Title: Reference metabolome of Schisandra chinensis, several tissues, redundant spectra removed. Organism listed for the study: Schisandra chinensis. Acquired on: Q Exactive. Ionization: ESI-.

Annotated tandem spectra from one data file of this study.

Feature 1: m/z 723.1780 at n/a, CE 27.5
151.004 (130)
203.036 (123) <C11H7O4->
215.035 (100) <C12H7O4->
231.030 (90) <C12H7O5->
243.030 (145) <C13H7O5->
259.025 (240) <C13H7O6->
271.025 (280)
287.020 (426)
315.015 (959)
316.021 (203)
330.038 (999) <C16H10O8-•>
331.045 (451)
681.168 (178) <C30H33O18->
723.178 (872) <C32H35O19- precursor>
C32H35O19-; most likely C32H36O19 as [M-H]-. No structure assigned. Class: Flavonoids. (p = 1.00)

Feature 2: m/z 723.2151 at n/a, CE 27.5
83.014 (224) <C4H3O2->
108.022 (75)
121.030 (226) <C7H5O2->
136.017 (59)
147.082 (50) <C10H11O->
150.032 (51)
161.061 (47) <C10H9O2->
175.077 (50) <C11H11O2->
296.106 (61)
297.113 (70) <C18H17O4->
325.108 (220) <C19H17O5->
369.098 (999) <C20H17O7->
370.102 (127)
C33H39O18-; most likely C32H38O16 as [M+HCOO]-. No structure assigned. (p = 0.92)

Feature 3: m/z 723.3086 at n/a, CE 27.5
59.014 (734) <C2H3O2->
71.014 (568) <C3H3O2->
89.025 (691) <C3H5O3->
101.024 (378) <C4H5O3->
113.025 (188) <C5H5O3->
119.035 (249) <C4H7O4->
131.035 (508) <C5H7O4->
145.087 (213) <C7H13O3->
149.046 (268) <C5H9O5->
161.046 (162) <C6H9O5->
179.056 (999) <C6H11O6->
191.056 (414) <C7H11O6->
221.066 (259) <C8H13O7->
307.140 (580) <C13H23O8->
Ion C32H51O18-; neutral C31H50O16, RDBE 7; structure open.

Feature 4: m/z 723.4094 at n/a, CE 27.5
78.959 (175) <O3P->
152.996 (396) <C3H6O5P->
171.007 (52) <C3H8O6P->
209.118 (999) <C12H17O3->
210.122 (77)
227.129 (97) <C12H19O4->
253.217 (142) <C16H29O2->
455.170 (54) <C18H32O11P->
487.195 (568) <C19H36O12P->
488.201 (58)
691.384 (50) <C34H60O12P->
723.410 (413) <C35H64O13P- precursor>
C35H64O13P-; most likely C35H65O13P as [M-H]-. No structure assigned. Class: Glycerophospholipids. (p = 0.97)

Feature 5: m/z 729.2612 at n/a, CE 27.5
59.014 (862) <C2H3O2->
71.014 (558) <C3H3O2->
85.030 (121) <C4H5O2->
89.025 (683) <C3H5O3->
101.025 (260) <C4H5O3->
113.025 (189) <C5H5O3->
119.035 (295) <C4H7O4->
125.025 (67) <C6H5O3->
143.035 (67) <C6H7O4->
147.045 (999) <C9H7O2->
161.046 (68) <C6H9O5->
179.056 (347) <C6H11O6->
327.109 (549) <C15H19O8->
401.146 (65) <C18H25O10->
Composition C33H45O18-; not identified further. (p = 0.98)

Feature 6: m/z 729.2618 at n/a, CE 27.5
59.014 (791) <C2H3O2->
71.014 (493) <C3H3O2->
72.993 (40) <C2HO3->
85.030 (85) <C4H5O2->
89.025 (657) <C3H5O3->
101.025 (258) <C4H5O3->
113.025 (225) <C5H5O3->
119.035 (290) <C4H7O4->
143.035 (76) <C6H7O4->
147.045 (999) <C9H7O2->
161.046 (84) <C6H9O5->
179.056 (315) <C6H11O6->
327.109 (503) <C15H19O8->
328.113 (47)
Composition C33H45O18-; not identified further. (p = 0.98)

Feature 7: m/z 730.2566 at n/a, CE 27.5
119.050 (468) <C8H7O->
163.040 (999) <C9H7O3->
164.044 (58)
191.056 (86) <C7H11O6->
337.093 (317) <C16H17O8->
Formula only (level 4): ion C32H44NO18-; adduct uncertain.

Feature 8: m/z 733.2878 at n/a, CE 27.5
61.988 (174)
121.030 (139) <C7H5O2->
122.038 (163) <C7H6O2-•>
149.025 (348) <C8H5O3->
150.032 (999) <C8H6O3-•>
165.056 (827) <C9H9O3->
195.066 (408) <C10H11O4->
299.020 (244)
477.192 (182) <C28H29O7->
489.193 (241) <C29H29O7->
655.255 (250) <C38H39O10->
667.255 (397) <C39H39O10->
685.265 (192) <C39H41O11->
703.279 (147) <C39H43O12->
Composition C40H45O13-; not identified further. (p = 0.94)

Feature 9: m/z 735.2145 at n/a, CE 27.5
85.030 (70) <C4H5O2->
93.035 (44) <C6H5O->
111.045 (58) <C6H7O2->
117.035 (41) <C8H5O->
125.024 (47) <C6H5O3->
134.038 (999) <C8H6O2-•>
135.041 (43)
149.061 (53) <C9H9O2->
173.045 (71) <C7H9O5->
191.056 (403) <C7H11O6->
193.051 (999) <C10H9O4->
194.054 (55)
367.103 (340) <C17H19O9->
387.108 (93) <C20H19O8->
Composition C34H39O18-; not identified further. (p = 1.00)

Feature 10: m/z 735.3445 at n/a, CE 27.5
59.014 (867) <C2H3O2->
71.014 (514) <C3H3O2->
85.030 (96) <C4H5O2->
89.024 (690) <C3H5O3->
101.024 (253) <C4H5O3->
113.025 (235) <C5H5O3->
119.035 (300) <C4H7O4->
143.035 (65) <C6H7O4->
147.045 (999) <C9H7O2->
148.049 (59)
161.046 (70) <C6H9O5->
179.056 (298) <C6H11O6->
327.109 (543) <C15H19O8->
328.112 (65)
Best ion formula, uncertain: C34H55O17-. (p = 0.84)

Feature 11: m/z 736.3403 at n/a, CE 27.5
61.988 (999)
225.113 (51) <C12H17O4->
293.212 (40) <C18H29O3->
Formula only (level 4): ion C33H54NO17-; adduct uncertain.

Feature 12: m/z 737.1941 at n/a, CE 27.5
230.022 (118)
241.014 (109)
242.022 (284)
258.017 (273)
270.017 (169)
273.040 (320) <C14H9O6->
286.012 (199)
301.036 (313) <C15H9O7->
315.016 (171)
329.031 (692) <C16H9O8->
330.037 (259)
344.054 (632) <C17H12O8-•>
345.061 (606)
737.194 (999) <C33H37O19- precursor>
C33H37O19-; most likely C33H38O19 as [M-H]-. No structure assigned. (p = 0.99)

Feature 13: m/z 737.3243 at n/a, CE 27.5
59.014 (305) <C2H3O2->
69.071 (46) <C5H9->
71.014 (190) <C3H3O2->
85.030 (42) <C4H5O2->
89.025 (195) <C3H5O3->
101.024 (121) <C4H5O3->
113.024 (68) <C5H5O3->
119.035 (84) <C4H7O4->
321.155 (999) <C14H25O8->
322.159 (102)
Level 4: C33H53O18-.

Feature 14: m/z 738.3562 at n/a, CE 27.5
61.988 (999)
209.118 (146) <C12H17O3->
293.212 (96) <C18H29O3->
Precursor ion composition C33H56NO17-; no structure assigned.

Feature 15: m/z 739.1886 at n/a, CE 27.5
57.035 (145) <C3H5O->
83.014 (81) <C4H3O2->
123.045 (75) <C7H7O2->
125.025 (999) <C6H5O3->
137.025 (760) <C7H5O3->
151.040 (183) <C8H7O3->
161.025 (209) <C9H5O3->
175.040 (92) <C10H7O3->
243.030 (116) <C13H7O5->
255.030 (123)
451.125 (347) <C21H23O11->
569.131 (259) <C28H25O13->
587.141 (125) <C28H27O14->
613.156 (116) <C30H29O14->
C36H35O17-; most likely C36H36O17 as [M-H]-. No structure assigned. (p = 0.97)

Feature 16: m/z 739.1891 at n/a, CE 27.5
57.035 (161) <C3H5O->
109.030 (134) <C6H5O2->
123.045 (86) <C7H7O2->
125.025 (999) <C6H5O3->
137.025 (127) <C7H5O3->
161.025 (385) <C9H5O3->
177.019 (99) <C9H5O4->
255.030 (186)
287.057 (142) <C15H11O6->
289.072 (352) <C15H13O6->
407.078 (374) <C22H15O8->
569.128 (80)
587.141 (83) <C28H27O14->
739.186 (105) <C36H35O17- precursor>
C36H35O17-; most likely C36H36O17 as [M-H]-. No structure assigned. Class: Flavonoids. (p = 0.96)

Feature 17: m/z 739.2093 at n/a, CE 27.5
109.030 (44)
125.024 (52)
177.019 (96)
189.019 (53)
227.035 (449) <C13H7O4->
229.051 (42) <C13H9O4->
255.030 (794)
256.035 (99)
257.045 (42) <C14H9O5->
284.033 (999) <C15H8O6-•>
285.039 (264)
289.072 (51)
341.066 (70)
739.209 (652) <C33H39O19- precursor>
Neutral formula C33H40O19 ([M-H]-); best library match Clitorin, SMILES CC1OC(OCC2OC(Oc3c(-c4ccc(O)cc4)oc4cc(O)cc(O)c4c3=O)C(OC3OC(C)C(O)C(O)C3O)C(O)C2O)C(O)C(O)C1O. No standard was run, so an isomer is possible. Compound class: Flavonoids.

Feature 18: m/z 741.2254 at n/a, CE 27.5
151.004 (101)
178.999 (44)
239.035 (49)
268.038 (127) <C15H8O5-•>
269.045 (999) <C15H9O5->
270.049 (93)
311.056 (64) <C17H11O6->
431.098 (179) <C21H19O10->
579.172 (170) <C27H31O14->
580.177 (41)
C33H41O19-; most likely C33H42O19 as [M-H]-. No structure assigned. (p = 0.97)

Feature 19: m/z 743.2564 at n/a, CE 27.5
59.014 (396) <C2H3O2->
121.030 (999) <C7H5O2->
122.033 (47)
521.182 (134) <C29H29O9->
C37H43O16-; most likely C37H44O16 as [M-H]-. No structure assigned. (p = 0.84)

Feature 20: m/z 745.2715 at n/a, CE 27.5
59.014 (122) <C2H3O2->
61.988 (457)
99.045 (891) <C5H7O2->
125.024 (129) <C6H5O3->
201.113 (182) <C10H17O4->
209.119 (305) <C12H17O3->
295.061 (344) <C17H11O5->
296.067 (134)
338.079 (121)
353.103 (415) <C20H17O6->
383.114 (999) <C21H19O7->
384.117 (181)
483.166 (621) <C26H27O9->
645.217 (202)
Composition C37H45O16-; not identified further. (p = 0.91)

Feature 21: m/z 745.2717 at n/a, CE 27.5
61.988 (150)
99.045 (890) <C5H7O2->
293.046 (217) <C17H9O5->
294.052 (92)
301.072 (95) <C16H13O6->
325.071 (92)
351.088 (211) <C20H15O6->
368.089 (156)
383.114 (367) <C21H19O7->
401.124 (140) <C21H21O8->
483.166 (999) <C26H27O9->
484.171 (159)
583.217 (194)
645.220 (148) <C32H37O14->
Composition C37H45O16-; not identified further. (p = 0.98)

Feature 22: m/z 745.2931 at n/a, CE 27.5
59.014 (830) <C2H3O2->
71.014 (524) <C3H3O2->
85.030 (105) <C4H5O2->
89.025 (710) <C3H5O3->
101.024 (225) <C4H5O3->
113.025 (212) <C5H5O3->
119.035 (309) <C4H7O4->
125.025 (125) <C6H5O3->
143.035 (77) <C6H7O4->
147.045 (999) <C9H7O2->
161.046 (69) <C6H9O5->
177.020 (59) <C9H5O4->
179.056 (295) <C6H11O6->
327.109 (461) <C15H19O8->
Best ion formula, uncertain: C34H49O18-. (p = 0.69)

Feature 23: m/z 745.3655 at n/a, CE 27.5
59.014 (806) <C2H3O2->
71.014 (506) <C3H3O2->
85.029 (105) <C4H5O2->
89.025 (724) <C3H5O3->
101.025 (290) <C4H5O3->
113.025 (234) <C5H5O3->
119.035 (307) <C4H7O4->
143.035 (80) <C6H7O4->
147.045 (999) <C9H7O2->
148.048 (76)
179.056 (294) <C6H11O6->
191.057 (94) <C7H11O6->
327.109 (573) <C15H19O8->
328.112 (74)
Best ion formula, uncertain: C36H57O16-. (p = 0.76)

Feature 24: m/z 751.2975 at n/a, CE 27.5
121.030 (184) <C7H5O2->
149.025 (507) <C8H5O3->
150.032 (998) <C8H6O3-•>
165.056 (999) <C9H9O3->
195.066 (629) <C10H11O4->
269.082 (276) <C16H13O4->
299.092 (198) <C17H15O5->
311.092 (236) <C18H15O5->
314.116 (422) <C18H18O5-•>
329.140 (935) <C19H21O5->
341.139 (483) <C20H21O5->
343.119 (439) <C19H19O6->
507.203 (302) <C29H31O8->
703.275 (214)
C40H47O14-; most likely C40H48O14 as [M-H]-. No structure assigned. (p = 0.97).
Structure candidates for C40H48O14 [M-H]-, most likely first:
COc1cc(C(O)C(CO)Oc2ccc(C(O)C(CO)Oc3ccc(C4Oc5c(OC)cc(CCCO)cc5C4CO)cc3OC)cc2OC)ccc1O (in silico) 19%
none of these 81%

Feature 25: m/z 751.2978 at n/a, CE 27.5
121.030 (150) <C7H5O2->
122.038 (177) <C7H6O2-•>
133.030 (122) <C8H5O2->
149.025 (475) <C8H5O3->
150.032 (999) <C8H6O3-•>
151.040 (81) <C8H7O3->
164.048 (132) <C9H8O3-•>
165.056 (774) <C9H9O3->
177.056 (99) <C10H9O3->
195.066 (328) <C10H11O4->
329.139 (177) <C19H21O5->
477.193 (169) <C28H29O7->
507.203 (180) <C29H31O8->
655.254 (188) <C38H39O10->
C40H47O14-; most likely C40H48O14 as [M-H]-. No structure assigned. (p = 0.99).
Structure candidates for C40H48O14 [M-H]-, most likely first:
COc1cc(C(O)C(CO)Oc2ccc(CC3COC(c4ccc(OC(CO)C(O)c5ccc(O)c(OC)c5)c(OC)c4)C3CO)cc2OC)ccc1O (in silico) 15%
none of these 85%

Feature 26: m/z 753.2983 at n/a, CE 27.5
85.029 (54) <C4H5O2->
87.009 (57) <C3H3O3->
93.035 (258) <C6H5O->
134.038 (85)
173.046 (133) <C7H9O5->
191.056 (999) <C7H11O6->
192.060 (43)
193.050 (49) <C10H9O4->
367.103 (352) <C17H19O9->
368.106 (46)
Best ion formula, uncertain: C36H49O17-. (p = 0.57)

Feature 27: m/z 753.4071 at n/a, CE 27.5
83.050 (40) <C5H7O->
163.113 (72) <C11H15O->
207.103 (70) <C12H15O3->
209.118 (999) <C12H17O3->
210.122 (85)
225.113 (40) <C12H17O4->
227.129 (116) <C12H19O4->
253.093 (104) <C9H17O8->
289.181 (193) <C18H25O3->
307.192 (170) <C18H27O4->
Level 4: C39H61O14-.

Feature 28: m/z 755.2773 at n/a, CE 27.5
85.030 (55) <C4H5O2->
87.009 (42) <C3H3O3->
93.035 (193) <C6H5O->
119.050 (67) <C8H7O->
163.040 (73) <C9H7O3->
173.045 (60) <C7H9O5->
177.019 (102) <C9H5O4->
191.056 (999) <C7H11O6->
192.060 (49)
337.093 (263) <C16H17O8->
Best ion formula, uncertain: C35H47O18-. (p = 0.83)

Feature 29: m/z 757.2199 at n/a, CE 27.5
119.051 (165) <C8H7O->
134.038 (74) <C8H6O2-•>
137.025 (69) <C7H5O3->
163.040 (135) <C9H7O3->
191.056 (184) <C7H11O6->
193.050 (130) <C10H9O4->
205.014 (80)
269.045 (192) <C15H9O5->
355.082 (207) <C19H15O7->
385.094 (94) <C20H17O8->
517.134 (163)
547.146 (92) <C26H27O13->
637.176 (160) <C29H33O16->
757.219 (999) <C33H41O20- precursor>
Best formula C33H42O20 as [M-H]-; not identified further.

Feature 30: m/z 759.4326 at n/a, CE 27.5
57.035 (369) <C3H5O->
59.014 (123) <C2H3O2->
71.014 (67) <C3H3O2->
73.029 (113) <C3H5O2->
83.014 (41) <C4H3O2->
99.045 (364) <C5H7O2->
101.024 (168) <C4H5O3->
123.046 (42) <C7H7O2->
125.025 (339) <C6H5O3->
305.088 (59) <C12H17O9->
453.338 (999) <C30H45O3->
454.341 (197)
467.355 (70) <C31H47O3->
Composition C42H63O12-; not identified further. Class: Prenol lipids. (p = 0.91)

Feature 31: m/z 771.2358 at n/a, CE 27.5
121.030 (53) <C7H5O2->
149.025 (362) <C8H5O3->
163.040 (42) <C9H7O3->
164.048 (365) <C9H8O3-•>
179.071 (134) <C10H11O3->
193.014 (57) <C9H5O5->
208.038 (198) <C10H8O5-•>
223.061 (999) <C11H11O5->
224.065 (66)
271.025 (59)
299.020 (86)
385.115 (56) <C17H21O10->
609.147 (45) <C27H29O16->
Composition C34H43O20-; not identified further. (p = 1.00).
Structure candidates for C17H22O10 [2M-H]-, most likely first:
Sinapic acid O-glucoside, COc1cc(C=CC(=O)O)cc(OC)c1OC1OC(CO)C(O)C(O)C1O 10%
Sinapoylhexoside, COc1cc(C=CC(=O)OC2OC(CO)C(O)C(O)C2O)cc(OC)c1O 4%
none of these 86%

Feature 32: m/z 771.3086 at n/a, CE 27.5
149.024 (246) <C8H5O3->
152.012 (51)
164.048 (211) <C9H8O3-•>
179.071 (90) <C10H11O3->
193.014 (121) <C9H5O5->
208.038 (344) <C10H8O5-•>
223.061 (999) <C11H11O5->
224.065 (57)
385.114 (196) <C17H21O10->
Composition C36H51O18-; not identified further. (p = 0.93)

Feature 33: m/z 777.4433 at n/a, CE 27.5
57.035 (340) <C3H5O->
59.014 (113) <C2H3O2->
61.988 (87)
69.096 (72)
71.014 (53) <C3H3O2->
73.029 (40) <C3H5O2->
99.045 (319) <C5H7O2->
101.025 (137) <C4H5O3->
125.025 (307) <C6H5O3->
305.088 (64) <C12H17O9->
471.348 (999) <C30H47O4->
472.352 (204)
777.443 (98) <C42H65O13- precursor>
C42H65O13-; most likely C42H66O13 as [M-H]-. No structure assigned. (p = 0.97)
